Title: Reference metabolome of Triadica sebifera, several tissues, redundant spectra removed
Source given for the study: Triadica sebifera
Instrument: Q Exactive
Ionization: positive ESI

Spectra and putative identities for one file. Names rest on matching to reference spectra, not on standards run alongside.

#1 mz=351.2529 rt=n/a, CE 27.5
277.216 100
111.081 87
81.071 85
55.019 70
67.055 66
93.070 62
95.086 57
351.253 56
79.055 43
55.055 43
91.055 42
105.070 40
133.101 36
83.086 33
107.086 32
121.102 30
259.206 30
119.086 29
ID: Composition C21H35O4+; not identified further. (p = 1.00).
Peak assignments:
  55.019 = C3H3O+
  55.055 = C4H7+
  67.055 = C5H7+
  79.055 = C6H7+
  81.071 = C6H9+
  83.086 = C6H11+
  91.055 = C7H7+
  93.070 = C7H9+
  95.086 = C7H11+
  105.070 = C8H9+
  107.086 = C8H11+
  111.081 = C7H11O+
  119.086 = C9H11+
  121.102 = C9H13+
  133.101 = C10H13+
  259.206 = C18H27O+ loss of C3H8O3
  277.216 = C18H29O2+ loss of C3H6O2
  351.253 = C21H35O4+ precursor

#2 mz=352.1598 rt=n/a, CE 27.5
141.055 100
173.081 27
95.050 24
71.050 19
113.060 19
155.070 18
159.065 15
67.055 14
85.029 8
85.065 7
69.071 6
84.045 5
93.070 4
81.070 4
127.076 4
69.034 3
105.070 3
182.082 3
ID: C14H26NO9+; most likely C14H22O9 as [M+NH4]+. No structure assigned. (p = 0.97).
Peak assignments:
  67.055 = C5H7+
  69.071 = C5H9+
  71.050 = C4H7O+
  85.029 = C4H5O2+
  85.065 = C5H9O+
  95.050 = C6H7O+
  113.060 = C6H9O2+
  141.055 = C7H9O3+
  155.070 = C8H11O3+
  159.065 = C7H11O4+
  173.081 = C8H13O4+

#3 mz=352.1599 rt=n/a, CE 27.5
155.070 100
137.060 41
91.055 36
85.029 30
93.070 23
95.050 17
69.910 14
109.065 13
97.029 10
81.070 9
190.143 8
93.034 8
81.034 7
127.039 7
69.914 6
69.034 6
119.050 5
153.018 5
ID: C14H26NO9+; most likely C14H22O9 as [M+NH4]+. No structure assigned. (p = 0.99).
Peak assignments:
  69.034 = C4H5O+
  81.034 = C5H5O+
  81.070 = C6H9+
  85.029 = C4H5O2+
  91.055 = C7H7+
  93.034 = C6H5O+
  93.070 = C7H9+
  95.050 = C6H7O+
  97.029 = C5H5O2+
  109.065 = C7H9O+
  119.050 = C8H7O+
  127.039 = C6H7O3+
  137.060 = C8H9O2+
  153.018 = C7H5O4+
  155.070 = C8H11O3+
  190.143 = C9H20NO3+

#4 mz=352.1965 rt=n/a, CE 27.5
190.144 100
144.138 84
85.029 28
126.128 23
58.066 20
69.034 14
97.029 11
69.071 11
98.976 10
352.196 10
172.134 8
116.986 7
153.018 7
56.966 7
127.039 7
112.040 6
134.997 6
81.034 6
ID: C15H30NO8+; most likely C15H29NO8 as [M+H]+. No structure assigned. (p = 0.96).
Peak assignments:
  58.066 = C3H8N+
  69.034 = C4H5O+
  69.071 = C5H9+
  81.034 = C5H5O+
  85.029 = C4H5O2+
  97.029 = C5H5O2+
  112.040 = C5H6NO2+
  126.128 = C8H16N+
  127.039 = C6H7O3+
  144.138 = C8H18NO+
  153.018 = C7H5O4+
  172.134 = C9H18NO2+
  190.144 = C9H20NO3+
  352.196 = C15H30NO8+ precursor

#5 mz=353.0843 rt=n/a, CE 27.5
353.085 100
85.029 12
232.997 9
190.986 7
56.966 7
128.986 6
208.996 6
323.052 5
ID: Unknown.

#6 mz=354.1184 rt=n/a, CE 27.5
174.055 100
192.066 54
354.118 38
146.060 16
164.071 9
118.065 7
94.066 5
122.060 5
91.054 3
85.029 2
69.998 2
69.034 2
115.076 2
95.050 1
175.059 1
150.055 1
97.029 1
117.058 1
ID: Composition C16H20NO8+; not identified further. (p = 1.00).
Peak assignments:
  94.066 = C6H8N+
  118.065 = C8H8N+
  122.060 = C7H8NO+
  146.060 = C9H8NO+
  164.071 = C9H10NO2+
  174.055 = C10H8NO2+
  192.066 = C10H10NO3+
  354.118 = C16H20NO8+ precursor

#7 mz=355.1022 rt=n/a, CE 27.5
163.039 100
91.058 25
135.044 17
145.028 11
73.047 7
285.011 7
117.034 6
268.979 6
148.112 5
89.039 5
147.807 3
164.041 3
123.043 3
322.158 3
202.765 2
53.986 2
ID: Putatively Cryptochlorogenic acid (C16H18O9, [M+H]+): O=C(C=Cc1ccc(O)c(O)c1)OC1C(O)CC(O)(C(=O)O)CC1O Alternative with the same formula: Chlorogenic Acid (O=C(C=Cc1ccc(O)c(O)c1)OC1CC(O)(C(=O)O)CC(O)C1O). Belongs to Organooxygen compounds.
Peak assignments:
  89.039 = C7H5+
  117.034 = C8H5O+
  135.044 = C8H7O2+
  145.028 = C9H5O2+
  163.039 = C9H7O3+

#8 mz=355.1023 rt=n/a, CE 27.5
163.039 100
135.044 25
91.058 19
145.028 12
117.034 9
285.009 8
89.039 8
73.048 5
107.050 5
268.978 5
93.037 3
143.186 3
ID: Level 2: Chlorogenic Acid | C16H18O9 | [M+H]+ | O=C(C=Cc1ccc(O)c(O)c1)OC1CC(O)(C(=O)O)CC(O)C1O Alternative with the same formula: Cryptochlorogenic acid (O=C(C=Cc1ccc(O)c(O)c1)OC1C(O)CC(O)(C(=O)O)CC1O). Belongs to Organic oxygen compounds / Organooxygen compounds.
Peak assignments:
  89.039 = C7H5+
  107.050 = C7H7O+
  117.034 = C8H5O+
  135.044 = C8H7O2+
  145.028 = C9H5O2+
  163.039 = C9H7O3+

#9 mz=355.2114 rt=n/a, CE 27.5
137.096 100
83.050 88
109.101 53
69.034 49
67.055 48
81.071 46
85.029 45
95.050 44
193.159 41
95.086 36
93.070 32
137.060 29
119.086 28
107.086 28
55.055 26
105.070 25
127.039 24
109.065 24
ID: Composition C19H31O6+; not identified further. (p = 1.00).
Peak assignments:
  55.055 = C4H7+
  67.055 = C5H7+
  69.034 = C4H5O+
  81.071 = C6H9+
  83.050 = C5H7O+
  85.029 = C4H5O2+
  93.070 = C7H9+
  95.050 = C6H7O+
  95.086 = C7H11+
  105.070 = C8H9+
  107.086 = C8H11+
  109.065 = C7H9O+
  109.101 = C8H13+
  119.086 = C9H11+
  127.039 = C6H7O3+
  137.060 = C8H9O2+
  137.096 = C9H13O+
  193.159 = C13H21O+

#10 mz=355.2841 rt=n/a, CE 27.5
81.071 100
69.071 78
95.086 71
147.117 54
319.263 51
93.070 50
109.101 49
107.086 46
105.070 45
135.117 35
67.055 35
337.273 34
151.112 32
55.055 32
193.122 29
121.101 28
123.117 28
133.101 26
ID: C21H39O4+; most likely C21H38O4 as [M+H]+. No structure assigned. Class: Fatty Acyls. (p = 0.90).
Peak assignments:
  55.055 = C4H7+
  67.055 = C5H7+
  69.071 = C5H9+
  81.071 = C6H9+
  93.070 = C7H9+
  95.086 = C7H11+
  105.070 = C8H9+
  107.086 = C8H11+
  109.101 = C8H13+
  121.101 = C9H13+
  123.117 = C9H15+
  133.101 = C10H13+
  135.117 = C10H15+
  147.117 = C11H15+
  151.112 = C10H15O+
  193.122 = C12H17O2+
  319.263 = C21H35O2+ loss of 2 H2O
  337.273 = C21H37O3+ loss of H2O

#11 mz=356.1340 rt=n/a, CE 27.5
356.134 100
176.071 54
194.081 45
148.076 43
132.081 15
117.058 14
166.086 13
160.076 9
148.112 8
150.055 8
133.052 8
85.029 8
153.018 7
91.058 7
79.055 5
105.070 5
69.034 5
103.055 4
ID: Composition C16H22NO8+; not identified further. (p = 0.99).
Peak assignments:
  69.034 = C4H5O+
  79.055 = C6H7+
  85.029 = C4H5O2+
  103.055 = C8H7+
  105.070 = C8H9+
  117.058 = C8H7N+•
  132.081 = C9H10N+
  133.052 = C8H7NO+•
  148.076 = C9H10NO+
  148.112 = C10H14N+
  150.055 = C8H8NO2+
  153.018 = C7H5O4+
  160.076 = C10H10NO+
  166.086 = C9H12NO2+
  176.071 = C10H10NO2+
  194.081 = C10H12NO3+
  356.134 = C16H22NO8+ precursor

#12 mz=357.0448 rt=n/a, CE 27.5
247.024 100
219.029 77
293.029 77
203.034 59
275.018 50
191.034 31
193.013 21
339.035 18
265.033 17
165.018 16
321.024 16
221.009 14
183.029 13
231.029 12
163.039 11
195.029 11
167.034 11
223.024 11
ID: Tentative: Chebulic acid (C14H12O11, [M+H]+), O=C(O)CC(C(=O)O)C1c2c(cc(O)c(O)c2O)C(=O)OC1C(=O)O, or a close isomer. (Benzenoids > Benzene and substituted derivatives).
Peak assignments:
  163.039 = C9H7O3+
  165.018 = C8H5O4+
  191.034 = C10H7O4+
  193.013 = C9H5O5+
  203.034 = C11H7O4+
  219.029 = C11H7O5+
  247.024 = C12H7O6+
  275.018 = C13H7O7+ loss of CH6O4
  293.029 = C13H9O8+ loss of CH2O2 + H2O
  321.024 = C14H9O9+ loss of 2 H2O
  339.035 = C14H11O10+ loss of H2O

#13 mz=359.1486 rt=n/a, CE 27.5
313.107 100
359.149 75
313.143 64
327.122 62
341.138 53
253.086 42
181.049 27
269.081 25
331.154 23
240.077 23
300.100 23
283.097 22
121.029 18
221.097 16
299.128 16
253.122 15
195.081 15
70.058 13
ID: C20H23O6+; most likely C20H22O6 as [M+H]+. No structure assigned. Class: 2-arylbenzofuran flavonoids. (p = 1.00).
Chance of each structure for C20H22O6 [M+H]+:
  COc1cc(-c2cc3cc(CCCO)cc(OC)c3o2)cc(OC)c1O 0.44
  something else 0.56
Peak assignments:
  121.029 = C7H5O2+
  181.049 = C9H9O4+
  195.081 = C14H11O+
  221.097 = C16H13O+
  240.077 = C15H12O3+•
  253.086 = C16H13O3+
  253.122 = C17H17O2+
  269.081 = C16H13O4+ loss of C4H10O2
  283.097 = C17H15O4+ loss of C3H8O2
  299.128 = C18H19O4+ loss of C2H4O2
  300.100 = C17H16O5+•
  313.107 = C18H17O5+ loss of C2H6O
  313.143 = C19H21O4+ loss of CH2O2
  327.122 = C19H19O5+ loss of CH4O
  331.154 = C19H23O5+ loss of CO
  341.138 = C20H21O5+ loss of H2O
  359.149 = C20H23O6+ precursor

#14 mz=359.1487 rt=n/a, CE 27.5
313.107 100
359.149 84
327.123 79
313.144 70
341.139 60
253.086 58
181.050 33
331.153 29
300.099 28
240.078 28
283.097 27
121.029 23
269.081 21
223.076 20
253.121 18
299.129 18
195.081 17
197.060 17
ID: C20H23O6+; most likely C20H22O6 as [M+H]+. No structure assigned. Class: 2-arylbenzofuran flavonoids. (p = 1.00).
Chance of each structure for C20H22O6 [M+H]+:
  COc1cc(-c2cc3cc(CCCO)cc(OC)c3o2)cc(OC)c1O 0.44
  something else 0.56
Peak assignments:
  121.029 = C7H5O2+
  181.050 = C9H9O4+
  195.081 = C14H11O+
  197.060 = C13H9O2+
  223.076 = C15H11O2+
  240.078 = C15H12O3+•
  253.086 = C16H13O3+
  269.081 = C16H13O4+ loss of C4H10O2
  283.097 = C17H15O4+ loss of C3H8O2
  299.129 = C18H19O4+ loss of C2H4O2
  300.099 = C17H16O5+•
  313.107 = C18H17O5+ loss of C2H6O
  313.144 = C19H21O4+ loss of CH2O2
  327.123 = C19H19O5+ loss of CH4O
  331.153 = C19H23O5+ loss of CO
  341.139 = C20H21O5+ loss of H2O
  359.149 = C20H23O6+ precursor

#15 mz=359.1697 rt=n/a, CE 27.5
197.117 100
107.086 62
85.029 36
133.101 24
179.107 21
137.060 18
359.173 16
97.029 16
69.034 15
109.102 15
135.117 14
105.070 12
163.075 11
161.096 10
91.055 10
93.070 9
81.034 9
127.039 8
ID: C17H27O8+; most likely C17H26O8 as [M+H]+. No structure assigned. (p = 0.98).
Chance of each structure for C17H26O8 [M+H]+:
  CC1(C)CC(OC2OC(CO)C(O)C(O)C2O)CC2(C)OC(=O)C=C12 0.38
  something else 0.62
Peak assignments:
  69.034 = C4H5O+
  81.034 = C5H5O+
  85.029 = C4H5O2+
  91.055 = C7H7+
  93.070 = C7H9+
  97.029 = C5H5O2+
  105.070 = C8H9+
  107.086 = C8H11+
  109.102 = C8H13+
  127.039 = C6H7O3+
  133.101 = C10H13+
  135.117 = C10H15+
  137.060 = C8H9O2+
  161.096 = C11H13O+
  163.075 = C10H11O2+
  179.107 = C11H15O2+
  197.117 = C11H17O3+
  359.173 = C17H27O8+ precursor

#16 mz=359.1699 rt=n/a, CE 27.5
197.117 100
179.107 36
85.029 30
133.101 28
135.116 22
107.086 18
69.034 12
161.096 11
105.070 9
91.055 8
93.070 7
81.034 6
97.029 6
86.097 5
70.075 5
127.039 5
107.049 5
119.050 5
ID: C17H27O8+; most likely C17H26O8 as [M+H]+. No structure assigned. (p = 0.97).
Chance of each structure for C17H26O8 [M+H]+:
  CC1(C)CC(OC2OC(CO)C(O)C(O)C2O)CC2(C)OC(=O)C=C12 0.38
  something else 0.62
Peak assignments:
  69.034 = C4H5O+
  81.034 = C5H5O+
  85.029 = C4H5O2+
  91.055 = C7H7+
  93.070 = C7H9+
  97.029 = C5H5O2+
  105.070 = C8H9+
  107.049 = C7H7O+
  107.086 = C8H11+
  119.050 = C8H7O+
  127.039 = C6H7O3+
  133.101 = C10H13+
  135.116 = C10H15+
  161.096 = C11H13O+
  179.107 = C11H15O2+
  197.117 = C11H17O3+

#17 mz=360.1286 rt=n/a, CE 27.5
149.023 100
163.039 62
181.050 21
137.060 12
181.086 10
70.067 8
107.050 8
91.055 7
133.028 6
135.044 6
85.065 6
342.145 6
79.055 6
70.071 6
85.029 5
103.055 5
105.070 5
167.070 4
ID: C15H22NO9+; most likely C15H18O9 as [M+NH4]+. No structure assigned. Class: Organooxygen compounds. (p = 0.94).
Chance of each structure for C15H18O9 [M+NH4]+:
  COC(=O)c1ccccc1C(=O)OC1OC(CO)C(O)C(O)C1O (in silico) 0.15
  something else 0.85
Peak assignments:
  79.055 = C6H7+
  85.029 = C4H5O2+
  85.065 = C5H9O+
  91.055 = C7H7+
  103.055 = C8H7+
  105.070 = C8H9+
  107.050 = C7H7O+
  133.028 = C8H5O2+
  135.044 = C8H7O2+
  137.060 = C8H9O2+
  149.023 = C8H5O3+
  163.039 = C9H7O3+
  167.070 = C9H11O3+
  181.050 = C9H9O4+
  181.086 = C10H13O3+

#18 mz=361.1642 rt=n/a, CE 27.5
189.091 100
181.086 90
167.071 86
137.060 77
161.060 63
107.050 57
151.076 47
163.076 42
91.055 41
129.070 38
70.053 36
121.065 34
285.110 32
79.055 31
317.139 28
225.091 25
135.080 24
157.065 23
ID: Composition C20H25O6+; not identified further. (p = 1.00).
Peak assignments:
  79.055 = C6H7+
  91.055 = C7H7+
  107.050 = C7H7O+
  121.065 = C8H9O+
  129.070 = C10H9+
  135.080 = C9H11O+
  137.060 = C8H9O2+
  151.076 = C9H11O2+
  157.065 = C11H9O+
  161.060 = C10H9O2+
  163.076 = C10H11O2+
  167.071 = C9H11O3+
  181.086 = C10H13O3+
  189.091 = C12H13O2+
  225.091 = C15H13O2+
  317.139 = C18H21O5+ loss of C2H4O

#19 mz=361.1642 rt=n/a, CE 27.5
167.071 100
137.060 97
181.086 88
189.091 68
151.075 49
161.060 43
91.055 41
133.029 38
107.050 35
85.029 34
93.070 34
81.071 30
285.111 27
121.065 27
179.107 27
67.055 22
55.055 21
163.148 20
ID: Composition C20H25O6+; not identified further. (p = 1.00).
Peak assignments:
  55.055 = C4H7+
  67.055 = C5H7+
  81.071 = C6H9+
  85.029 = C4H5O2+
  91.055 = C7H7+
  93.070 = C7H9+
  107.050 = C7H7O+
  121.065 = C8H9O+
  133.029 = C8H5O2+
  137.060 = C8H9O2+
  151.075 = C9H11O2+
  161.060 = C10H9O2+
  163.148 = C12H19+
  167.071 = C9H11O3+
  179.107 = C11H15O2+
  181.086 = C10H13O3+
  189.091 = C12H13O2+

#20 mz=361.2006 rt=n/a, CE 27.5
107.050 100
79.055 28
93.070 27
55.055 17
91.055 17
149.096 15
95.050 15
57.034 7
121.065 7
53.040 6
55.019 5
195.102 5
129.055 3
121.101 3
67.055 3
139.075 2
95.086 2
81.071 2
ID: C21H29O5+; most likely C21H28O5 as [M+H]+. No structure assigned. (p = 0.89).
Chance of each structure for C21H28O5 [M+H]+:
  Cinerin ii, CC=CCC1=C(C)C(OC(=O)C2C(C=C(C)C(=O)OC)C2(C)C)CC1=O 0.26
  something else 0.74
Peak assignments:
  53.040 = C4H5+
  55.019 = C3H3O+
  55.055 = C4H7+
  57.034 = C3H5O+
  79.055 = C6H7+
  91.055 = C7H7+
  93.070 = C7H9+
  95.050 = C6H7O+
  107.050 = C7H7O+
  121.065 = C8H9O+
  149.096 = C10H13O+
  195.102 = C11H15O3+
